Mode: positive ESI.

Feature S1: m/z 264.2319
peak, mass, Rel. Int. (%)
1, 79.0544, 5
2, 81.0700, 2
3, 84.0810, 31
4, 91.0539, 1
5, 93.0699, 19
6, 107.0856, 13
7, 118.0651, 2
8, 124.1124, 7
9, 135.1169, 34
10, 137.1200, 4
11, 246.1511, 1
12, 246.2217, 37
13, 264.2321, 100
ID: C17H30NO+; most likely C17H29NO as [M+H]+. No structure assigned. (p = 0.79). Eluted at 3.9 min.
Chance of each structure for C17H29NO [M+H]+: 1-(1-adamantyl)-2-piperidin-1-ylethanol, OC(CN1CCCCC1)C12CC3CC(CC(C3)C1)C2 0.12 | 1-(1-adamantyl)-2-piperidin-2-ylethanol, OC(CC1CCCCN1)C12CC3CC(CC(C3)C1)C2 0.08 | 1-(1-adamantyl)-2-pyrrolidin-1-ylpropan-1-ol, CC(C(O)C12CC3CC(CC(C3)C1)C2)N1CCCC1 0.05 | CN1CCCC1CC(O)C12CC3CC(CC(C3)C1)C2 (in silico) 0.04 | other 0.71
Annotated peaks: 79.0544 = C6H7+ loss of C11H23NO | 81.0700 = C6H9+ loss of C11H21NO | 84.0810 = C5H10N+ loss of C12H20O | 93.0699 = C7H9+ loss of C10H21NO | 107.0856 = C8H11+ loss of C9H19NO | 118.0651 = C8H8N+ loss of C9H22O | 124.1124 = C8H14N+ loss of C9H16O | 135.1169 = C10H15+ loss of C7H15NO | 246.2217 = C17H28N+ loss of H2O | 264.2321 = precursor

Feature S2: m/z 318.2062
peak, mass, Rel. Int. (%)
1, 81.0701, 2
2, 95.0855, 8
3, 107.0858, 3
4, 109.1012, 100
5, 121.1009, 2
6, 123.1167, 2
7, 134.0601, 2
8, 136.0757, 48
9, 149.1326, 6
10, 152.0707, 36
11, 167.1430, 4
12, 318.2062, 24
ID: Composition C19H28NO3+; not identified further. (p = 0.90). Eluted at 3.8 min.
Annotated peaks: 95.0855 = C7H11+ | 109.1012 = C8H13+ | 136.0757 = C8H10NO+ loss of C11H18O2 | 149.1326 = C11H17+ loss of C8H11NO3 | 152.0707 = C8H10NO2+ loss of C11H18O | 318.2062 = precursor

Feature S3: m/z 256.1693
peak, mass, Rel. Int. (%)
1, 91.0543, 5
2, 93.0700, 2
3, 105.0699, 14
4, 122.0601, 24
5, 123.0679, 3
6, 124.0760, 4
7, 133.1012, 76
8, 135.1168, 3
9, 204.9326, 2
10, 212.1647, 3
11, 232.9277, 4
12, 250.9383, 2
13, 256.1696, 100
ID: Composition C17H22NO+; not identified further. (p = 0.99). Eluted at 3.7 min.
Annotated peaks: 91.0543 = C7H7+ loss of C10H15NO | 105.0699 = C8H9+ loss of C9H13NO | 122.0601 = C7H8NO+ loss of C10H14 | 124.0760 = C7H10NO+ loss of C10H12 | 133.1012 = C10H13+ loss of C7H9NO | 135.1168 = C10H15+ loss of C7H7NO | 256.1696 = precursor

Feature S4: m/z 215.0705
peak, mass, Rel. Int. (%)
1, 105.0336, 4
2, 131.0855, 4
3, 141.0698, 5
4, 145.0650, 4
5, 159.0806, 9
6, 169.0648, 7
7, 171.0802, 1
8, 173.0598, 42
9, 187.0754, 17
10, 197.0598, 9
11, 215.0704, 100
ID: Composition C13H11O3+; not identified further. (p = 1.00). Eluted at 3.8 min.
Annotated peaks: 105.0336 = C7H5O+ loss of C6H6O2 | 131.0855 = C10H11+ loss of C3O3 | 141.0698 = C11H9+ loss of C2H2O3 | 145.0650 = C10H9O+ loss of C3H2O2 | 159.0806 = C11H11O+ loss of C2O2 | 169.0648 = C12H9O+ loss of CH2O2 | 173.0598 = C11H9O2+ loss of C2H2O | 187.0754 = C12H11O2+ loss of CO | 197.0598 = C13H9O2+ loss of H2O | 215.0704 = precursor

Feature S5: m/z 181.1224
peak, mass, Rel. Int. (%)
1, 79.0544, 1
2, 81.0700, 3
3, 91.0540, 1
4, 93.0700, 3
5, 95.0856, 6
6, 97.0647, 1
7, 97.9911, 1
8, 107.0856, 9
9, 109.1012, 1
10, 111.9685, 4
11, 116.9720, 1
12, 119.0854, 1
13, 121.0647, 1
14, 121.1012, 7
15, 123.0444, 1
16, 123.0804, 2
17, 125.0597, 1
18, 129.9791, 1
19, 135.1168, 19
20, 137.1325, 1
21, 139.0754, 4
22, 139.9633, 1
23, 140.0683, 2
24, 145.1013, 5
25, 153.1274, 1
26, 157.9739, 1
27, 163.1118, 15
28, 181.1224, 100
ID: Neutral formula C11H16O2 ([M+H]+); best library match Dihydroactinidiolide, SMILES CC1(C)CCCC2(C)OC(=O)C=C12. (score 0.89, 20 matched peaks). Eluted at 3.9 min.
Annotated peaks: 79.0544 = C6H7+ loss of C5H10O2 | 81.0700 = C6H9+ loss of C5H8O2 | 91.0540 = C7H7+ loss of C4H10O2 | 93.0700 = C7H9+ loss of C4H8O2 | 95.0856 = C7H11+ loss of C4H6O2 | 97.0647 = C6H9O+ loss of C5H8O | 107.0856 = C8H11+ loss of C3H6O2 | 109.1012 = C8H13+ loss of C3H4O2 | 119.0854 = C9H11+ loss of C2H6O2 | 121.0647 = C8H9O+ loss of C3H8O | 121.1012 = C9H13+ loss of C2H4O2 | 123.0804 = C8H11O+ loss of C3H6O | 125.0597 = C7H9O2+ loss of C4H8 | 135.1168 = C10H15+ loss of CH2O2 | 137.1325 = C10H17+ loss of CO2 | 139.0754 = C8H11O2+ loss of C3H6 | 145.1013 = C11H13+ loss of 2 H2O | 153.1274 = C10H17O+ loss of CO | 163.1118 = C11H15O+ loss of H2O | 181.1224 = precursor

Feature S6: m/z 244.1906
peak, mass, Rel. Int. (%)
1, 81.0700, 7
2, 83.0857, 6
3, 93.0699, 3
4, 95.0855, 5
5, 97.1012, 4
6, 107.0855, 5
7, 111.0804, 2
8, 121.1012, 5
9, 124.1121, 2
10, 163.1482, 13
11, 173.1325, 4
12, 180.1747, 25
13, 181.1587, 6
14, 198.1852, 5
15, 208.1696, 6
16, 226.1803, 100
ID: C13H26NO3+; most likely C13H25NO3 as [M+H]+. No structure assigned. Likely class: Fatty Acyls. (p = 0.99). Eluted at 3.7 min.
Chance of each structure for C13H25NO3 [M+H]+: 13-amino-13-oxotridecanoic acid, NC(=O)CCCCCCCCCCCC(=O)O (in silico) 0.21 | other 0.79
Annotated peaks: 81.0700 = C6H9+ loss of C7H17NO3 | 83.0857 = C6H11+ loss of C7H15NO3 | 95.0855 = C7H11+ loss of C6H15NO3 | 97.1012 = C7H13+ loss of C6H13NO3 | 107.0855 = C8H11+ loss of C5H15NO3 | 121.1012 = C9H13+ loss of C4H13NO3 | 163.1482 = C12H19+ loss of CH7NO3 | 173.1325 = C13H17+ loss of H9NO3 | 180.1747 = C12H22N+ loss of CH2O2 + H2O | 181.1587 = C12H21O+ loss of CH5NO2 | 198.1852 = C12H24NO+ loss of CH2O2 | 208.1696 = C13H22NO+ loss of 2 H2O | 226.1803 = C13H24NO2+ loss of H2O

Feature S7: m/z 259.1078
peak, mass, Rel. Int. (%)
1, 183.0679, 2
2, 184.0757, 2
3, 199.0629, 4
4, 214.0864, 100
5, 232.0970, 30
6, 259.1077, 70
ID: C14H15N2O3+; most likely C14H14N2O3 as [M+H]+. No structure assigned. (p = 0.83). Eluted at 3.9 min.
Chance of each structure for C14H14N2O3 [M+H]+: COc1cc(C=NO)nc(-c2ccccc2)c1OC 0.12 | other 0.88
Annotated peaks: 214.0864 = C13H12NO2+ loss of CH3NO | 232.0970 = C13H14NO3+ loss of HCN | 259.1077 = precursor

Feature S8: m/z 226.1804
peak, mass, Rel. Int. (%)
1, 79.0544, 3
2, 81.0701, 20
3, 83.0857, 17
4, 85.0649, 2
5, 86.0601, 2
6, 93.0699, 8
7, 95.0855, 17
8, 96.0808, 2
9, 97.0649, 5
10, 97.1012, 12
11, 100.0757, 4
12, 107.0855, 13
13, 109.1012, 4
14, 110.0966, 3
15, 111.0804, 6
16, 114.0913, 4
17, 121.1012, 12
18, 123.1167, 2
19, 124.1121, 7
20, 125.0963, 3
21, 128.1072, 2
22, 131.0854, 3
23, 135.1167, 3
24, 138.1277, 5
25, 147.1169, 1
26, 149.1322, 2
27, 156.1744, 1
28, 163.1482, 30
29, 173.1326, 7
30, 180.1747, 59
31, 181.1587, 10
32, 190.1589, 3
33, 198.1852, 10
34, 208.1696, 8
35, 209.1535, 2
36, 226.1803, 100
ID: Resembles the [M+H-H2O]+ spectrum of Brassylic acid (O=C(O)CCCCCCCCCCCC(=O)O, m/z 227.1642); the precursor differs by +HN -O. 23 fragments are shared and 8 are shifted. That gives C13H24NO2+. Reads as O replaced by NH (such as acid to amide). The link is tentative. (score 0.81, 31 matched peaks) May be an in-source fragment of S6. Eluted at 3.7 min.
Annotated peaks: 79.0544 = C6H7+ loss of C7H17NO2 | 81.0701 = C6H9+ loss of C7H15NO2 | 83.0857 = C6H11+ loss of C7H13NO2 | 85.0649 = C5H9O+ loss of C8H15NO | 93.0699 = C7H9+ loss of C6H15NO2 | 95.0855 = C7H11+ loss of C6H13NO2 | 96.0808 = C6H10N+ loss of C7H14O2 | 97.0649 = C6H9O+ loss of C7H15NO | 97.1012 = C7H13+ loss of C6H11NO2 | 100.0757 = C5H10NO+ loss of C8H14O | 107.0855 = C8H11+ loss of C5H13NO2 | 109.1012 = C8H13+ loss of C5H11NO2 | 110.0966 = C7H12N+ loss of C6H12O2 | 111.0804 = C7H11O+ loss of C6H13NO | 114.0913 = C6H12NO+ loss of C7H12O | 121.1012 = C9H13+ loss of C4H11NO2 | 123.1167 = C9H15+ loss of C4H9NO2 | 124.1121 = C8H14N+ loss of C5H10O2 | 125.0963 = C8H13O+ loss of C5H11NO | 128.1072 = C7H14NO+ loss of C6H10O | 131.0854 = C10H11+ loss of C3H13NO2 | 135.1167 = C10H15+ loss of C3H9NO2 | 138.1277 = C9H16N+ loss of C4H8O2 | 147.1169 = C11H15+ loss of C2H9NO2 | 149.1322 = C11H17+ loss of C2H7NO2 | 163.1482 = C12H19+ loss of CH5NO2 | 173.1326 = C13H17+ loss of 2 H2O + NH3 | 180.1747 = C12H22N+ loss of CH2O2 | 181.1587 = C12H21O+ loss of CH3NO | 190.1589 = C13H20N+ loss of 2 H2O | 208.1696 = C13H22NO+ loss of H2O | 209.1535 = C13H21O2+ loss of NH3 | 226.1803 = precursor

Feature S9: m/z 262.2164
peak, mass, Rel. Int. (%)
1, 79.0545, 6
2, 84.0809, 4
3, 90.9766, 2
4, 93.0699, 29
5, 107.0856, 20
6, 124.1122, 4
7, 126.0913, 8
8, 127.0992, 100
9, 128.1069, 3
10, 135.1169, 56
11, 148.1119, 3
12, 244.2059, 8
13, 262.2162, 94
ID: Composition C17H28NO+; not identified further. (p = 0.97). Eluted at 3.8 min.
Annotated peaks: 79.0545 = C6H7+ loss of C11H21NO | 93.0699 = C7H9+ loss of C10H19NO | 107.0856 = C8H11+ loss of C9H17NO | 124.1122 = C8H14N+ loss of C9H14O | 126.0913 = C7H12NO+ loss of C10H16 | 135.1169 = C10H15+ loss of C7H13NO | 244.2059 = C17H26N+ loss of H2O | 262.2162 = precursor

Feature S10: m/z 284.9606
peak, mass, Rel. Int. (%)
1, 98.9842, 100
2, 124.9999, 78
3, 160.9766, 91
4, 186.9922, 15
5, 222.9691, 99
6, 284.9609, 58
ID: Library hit: Tris(2-chloroethyl) phosphate; C6H12Cl3O4P; [M+H]+; O=P(OCCCl)(OCCCl)OCCCl. Belongs to Organic acids and derivatives > Organic phosphoric acids and derivatives. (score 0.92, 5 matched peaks). Eluted at 3.7 min.

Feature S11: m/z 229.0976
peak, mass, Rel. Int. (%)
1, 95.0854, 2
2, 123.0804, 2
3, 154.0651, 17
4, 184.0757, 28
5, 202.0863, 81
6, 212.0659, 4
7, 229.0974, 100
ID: Precursor ion composition C13H13N2O2+; no structure assigned. Eluted at 3.9 min.
Annotated peaks: 154.0651 = C11H8N+ loss of C2H5NO2 | 184.0757 = C12H10NO+ loss of CH3NO | 202.0863 = C12H12NO2+ loss of HCN | 229.0974 = precursor

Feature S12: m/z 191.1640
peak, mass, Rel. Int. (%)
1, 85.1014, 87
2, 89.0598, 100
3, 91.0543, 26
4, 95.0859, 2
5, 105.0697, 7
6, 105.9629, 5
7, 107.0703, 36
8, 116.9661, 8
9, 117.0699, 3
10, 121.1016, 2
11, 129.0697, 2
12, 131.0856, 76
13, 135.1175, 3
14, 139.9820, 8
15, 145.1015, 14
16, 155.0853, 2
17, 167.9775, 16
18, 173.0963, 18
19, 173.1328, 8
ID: C10H23O3+; most likely C10H22O3 as [M+H]+. No structure assigned. (p = 0.94). Eluted at 3.7 min.
Chance of each structure for C10H22O3 [M+H]+: 2-[2-(4-methylpentoxy)ethoxy]ethanol, CC(C)CCCOCCOCCO 0.07 | 2-[2-(Hexyloxy)ethoxy]ethanol, CCCCCCOCCOCCO 0.06 | other 0.87
Annotated peaks: 85.1014 = C6H13+ loss of C4H10O3 | 89.0598 = C4H9O2+ loss of C6H14O | 107.0703 = C4H11O3+ loss of C6H12

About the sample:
Species: Amycolatopsis
Mass spectrometer: Q-Exactive
Preparation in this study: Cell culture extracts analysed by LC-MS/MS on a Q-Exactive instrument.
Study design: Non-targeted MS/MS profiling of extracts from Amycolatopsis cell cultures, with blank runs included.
Method: Q-Exactive LC-MS/MS
Material: cell culture extract
Project: Amycolatopsis Extracts
